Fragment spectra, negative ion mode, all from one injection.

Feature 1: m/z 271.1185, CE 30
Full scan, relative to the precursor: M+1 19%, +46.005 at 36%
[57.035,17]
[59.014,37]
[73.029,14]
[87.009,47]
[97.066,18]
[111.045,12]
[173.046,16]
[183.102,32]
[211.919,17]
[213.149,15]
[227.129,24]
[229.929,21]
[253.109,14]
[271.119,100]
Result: The ion is C13H19O6-. Confidence 0.98. RT = 27.2 min.
Peak assignments: 271.119 C13H19O6- precursor | 253.109 C13H17O5- | 227.129 C12H19O4- | 183.102 C10H15O3- | 173.046 C7H9O5- | 111.045 C6H7O2- | 97.066 C6H9O- | 87.009 C3H3O3- | 73.029 C3H5O2- | 59.014 C2H3O2- | 57.035 C3H5O-

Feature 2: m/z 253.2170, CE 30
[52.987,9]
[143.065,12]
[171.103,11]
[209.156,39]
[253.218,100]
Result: The ion is C16H29O2-. Confidence 1.00. RT = 27.3 min.
Peak assignments: 253.218 C16H29O2- precursor | 209.156 C13H21O2-

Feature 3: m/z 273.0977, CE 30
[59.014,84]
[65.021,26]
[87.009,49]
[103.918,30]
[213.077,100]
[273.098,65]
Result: The ion is C12H17O7-. Confidence 0.93. RT = 27.3 min.
Peak assignments: 273.098 C12H17O7- precursor | 213.077 C10H13O5- | 87.009 C3H3O3- | 59.014 C2H3O2-

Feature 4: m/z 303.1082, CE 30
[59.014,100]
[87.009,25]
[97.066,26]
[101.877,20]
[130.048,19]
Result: The ion is C13H19O8-. Confidence 0.91. RT = 27.3 min.
Peak assignments: 97.066 C6H9O- | 87.009 C3H3O3- | 59.014 C2H3O2-

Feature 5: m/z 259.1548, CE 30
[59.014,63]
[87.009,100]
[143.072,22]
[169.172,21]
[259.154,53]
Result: The ion is C13H23O5-. Confidence 1.00. RT = 27.3 min.
Peak assignments: 259.154 C13H23O5- precursor | 143.072 C7H11O3- | 87.009 C3H3O3- | 59.014 C2H3O2-

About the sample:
Organism: Caenorhabditis elegans
Mass spectrometer: Thermo Orbitrap ID-X Tribrid
Genotype: osm-8(dr170) mutant
Method: negative mode lipidomics, C18
Material: whole worms (day 1 adults)
Medium: NGM plates with OP50, 51 mM NaCl
Time: day 1 adult
Sample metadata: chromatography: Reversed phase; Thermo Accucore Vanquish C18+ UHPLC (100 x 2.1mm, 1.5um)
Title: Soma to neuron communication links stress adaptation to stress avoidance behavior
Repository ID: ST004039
